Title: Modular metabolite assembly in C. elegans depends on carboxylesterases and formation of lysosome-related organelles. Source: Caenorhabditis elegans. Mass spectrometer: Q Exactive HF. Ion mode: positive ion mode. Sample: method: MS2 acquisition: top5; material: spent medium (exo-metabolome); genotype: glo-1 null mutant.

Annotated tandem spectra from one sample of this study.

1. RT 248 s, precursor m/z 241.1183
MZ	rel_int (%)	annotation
163.0866	21.1	C9H11N2O+ loss of C2H6O3
177.1024	1.3
181.0972	4.8	C9H13N2O2+ loss of C2H4O2
205.0973	54.1	C11H13N2O2+ loss of 2 H2O
223.1078	44.2	C11H15N2O3+ loss of H2O
241.1183	100.0	C11H17N2O4+ precursor
Assignment: Ion C11H17N2O4+, likely [M+H]+ of C11H16N2O4; structure open.
Candidates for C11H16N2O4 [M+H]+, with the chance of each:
  3-[3,6-bis(2-hydroxyethyl)pyrazin-2-yl]propanoic acid, O=C(O)CCc1nc(CCO)cnc1CCO: 11%
  none of these: 89%

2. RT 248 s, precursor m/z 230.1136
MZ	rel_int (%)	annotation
69.0705	3.2
70.0658	4.3	C4H8N+
72.0816	6.6	C4H10N+
74.0607	44.5	C3H8NO+
84.0813	8.1	C5H10N+
86.0970	16.4	C5H12N+
87.0445	11.1	C4H7O2+
99.0808	9.4	C6H11O+
100.0762	60.5	C5H10NO+
112.0510	31.9	C4H6N3O+
113.0349	8.4	C4H5N2O2+
114.0553	24.4	C5H8NO2+
114.0917	8.0	C6H12NO+
137.0711	30.0	C7H9N2O+ loss of C2H7NO3
140.0900	2.1
143.1177	2.7
144.0767	6.5	C5H10N3O2+ loss of C4H6O2
150.0547	9.2	C8H8NO2+ loss of CH8N2O2
152.0804	3.3
152.0904	4.8
171.1490	2.1
180.0769	38.5	C8H10N3O2+ loss of CH6O2
181.0968	5.0
184.0423	4.0
184.1084	4.0
194.0992	2.6
198.0876	100.0	C8H12N3O3+ loss of CH4O
198.1241	12.2
212.1029	4.3
213.1593	3.8
230.1133	61.6	C9H16N3O4+ precursor
Assignment: Ion formula probably C9H16N3O4+.

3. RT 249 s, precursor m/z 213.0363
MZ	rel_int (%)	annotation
62.0067	3.6
72.0451	2.9
72.0815	5.9	C4H10N+
86.0605	4.0
86.0970	3.6
100.0765	3.8
100.0873	10.7
114.0917	6.4
121.0762	4.8
123.9887	19.6	C2H6NOS2+ loss of C3H7NO2
141.9992	100.0	C2H8NO2S2+ loss of C3H5NO
163.0866	14.6
165.9992	3.6
181.0972	46.4
184.0097	11.1	C4H10NO3S2+ loss of CH3N
195.1128	3.3
196.0099	6.1	C5H10NO3S2+ loss of NH3
213.0365	21.1	C5H13N2O3S2+ precursor
Assignment: Ion C5H13N2O3S2+, likely [M+H]+ of C5H12N2O3S2; structure open. Likely class: Carboxylic acids and derivatives.
Candidates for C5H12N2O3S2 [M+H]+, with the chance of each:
  NCCC(=O)NCCS(=O)(O)=S (in silico): 20%
  none of these: 80%

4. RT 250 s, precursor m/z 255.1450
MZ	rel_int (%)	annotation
70.0658	10.3	C4H8N+
72.0814	2.3	C4H10N+
84.0813	2.8	C5H10N+
85.0765	0.8	C4H9N2+
86.0970	4.9	C5H12N+
97.0764	0.8	C5H9N2+
98.9846	1.1
100.0762	4.4	C5H10NO+
112.0873	19.2	C5H10N3+
112.1122	0.7
114.0917	1.4
115.0870	1.7	C5H11N2O+
116.0708	6.2	C5H10NO2+
122.0713	0.7
123.0554	1.7	C6H7N2O+
140.0819	2.3	C6H10N3O+
151.1233	2.3	C9H15N2+
153.1023	8.0	C8H13N2O+
158.0925	17.3	C6H12N3O2+ loss of C5H7NO
161.1072	14.3	C10H13N2+ loss of CH6N2O3
163.0865	0.9	C9H11N2O+ loss of C2H8N2O2
171.1489	1.6
179.1294	2.3	C9H15N4+ loss of C2H4O3
185.0923	0.8	C8H13N2O3+ loss of C3H6N2
192.1129	0.8
193.1337	19.1
195.1127	3.2	C10H15N2O2+ loss of CH4N2O
196.0972	3.6	C10H14NO3+ loss of CH5N3
196.1147	0.8
211.1444	1.0
223.1073	3.8
223.1195	9.0	C10H15N4O2+ loss of CH4O
226.1185	1.9
237.1230	10.8
238.1189	9.1	C11H16N3O3+ loss of NH3
255.1463	100.0	C11H19N4O3+ precursor
Assignment: Ion C11H19N4O3+, likely [M+H]+ of C11H18N4O3; structure open.

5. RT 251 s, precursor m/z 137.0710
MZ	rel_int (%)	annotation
81.0704	3.9
95.0609	100.0	C5H7N2+ loss of C2H2O
95.0859	6.0
109.0764	10.2	C6H9N2+ loss of CO
137.0711	71.6	C7H9N2O+ precursor
Assignment: The ion is C7H9N2O+.

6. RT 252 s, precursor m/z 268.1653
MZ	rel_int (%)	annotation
72.0450	5.0	C3H6NO+
72.0814	10.8	C4H10N+
86.0970	4.0	C5H12N+
100.0761	4.2	C5H10NO+
114.0916	79.2	C6H12NO+
137.0710	15.1	C7H9N2O+
155.0816	29.2	C7H11N2O2+
165.1020	1.8
183.1130	3.3	C9H15N2O2+ loss of C4H7NO
268.1655	100.0	C13H22N3O3+ precursor
Assignment: The ion is C13H22N3O3+.

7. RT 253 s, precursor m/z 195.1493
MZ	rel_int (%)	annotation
56.0502	0.6
69.0706	1.1	C5H9+
70.0658	1.5	C4H8N+
71.0862	3.4	C5H11+
72.0814	0.7	C4H10N+
84.0814	4.2	C5H10N+
86.0969	3.0	C5H12N+
95.0607	1.0	C5H7N2+
98.0968	1.1	C6H12N+ loss of C5H7NO
100.0757	0.5
107.0606	1.3	C6H7N2+ loss of C5H12O
109.0762	0.8	C6H9N2+ loss of C5H10O
123.0921	0.6
125.0712	17.4	C6H9N2O+ loss of C5H10
126.0915	0.7	C7H12NO+ loss of C4H7N
135.0552	1.1
135.0917	2.9	C8H11N2+ loss of C3H8O
136.0762	0.6
149.1076	1.0	C9H13N2+ loss of C2H6O
150.1280	1.4	C10H16N+ loss of CH3NO
151.0504	0.9
153.1021	0.6
160.1123	1.2	C11H14N+ loss of H2O + NH3
163.0869	1.4
165.1020	0.7
165.1385	2.7	C10H17N2+ loss of CH2O
167.0814	0.8
177.1024	2.1
177.1391	1.0	C11H17N2+ loss of H2O
178.1227	4.2	C11H16NO+ loss of NH3
195.1494	100.0	C11H19N2O+ precursor
Assignment: Ion formula probably C11H19N2O+.

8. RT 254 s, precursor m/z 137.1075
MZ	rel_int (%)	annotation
55.0184	0.6
55.0550	0.9	C4H7+ loss of C4H6N2
56.9656	1.2
57.0706	1.9	C4H9+ loss of C4H4N2
67.0549	1.8	C5H7+ loss of C3H6N2
68.0500	1.1	C4H6N+ loss of C4H7N
69.0341	0.6
69.0706	1.9	C5H9+ loss of C3H4N2
70.0657	0.7
79.0548	0.8
80.0499	0.6
81.0705	10.6	C6H9+ loss of C2H4N2
82.0657	0.8
84.0813	0.6
86.0969	0.6
91.0548	4.8	C7H7+ loss of CH6N2
92.0376	0.6
92.0582	1.0
94.0407	0.6
95.0609	21.7	C5H7N2+ loss of C3H6
95.0860	15.9	C7H11+ loss of CH2N2
96.0449	3.0
96.0685	0.7
96.0814	1.0	C6H10N+ loss of C2H3N
109.0651	1.2
109.0764	4.3	C6H9N2+ loss of C2H4
109.1014	1.2
110.0356	1.1
119.0356	1.2
119.0496	1.5
119.0608	0.6
120.0450	0.8
128.9519	0.6
135.0916	1.1
137.1074	100.0	C8H13N2+ precursor
Assignment: The ion is C8H13N2+.
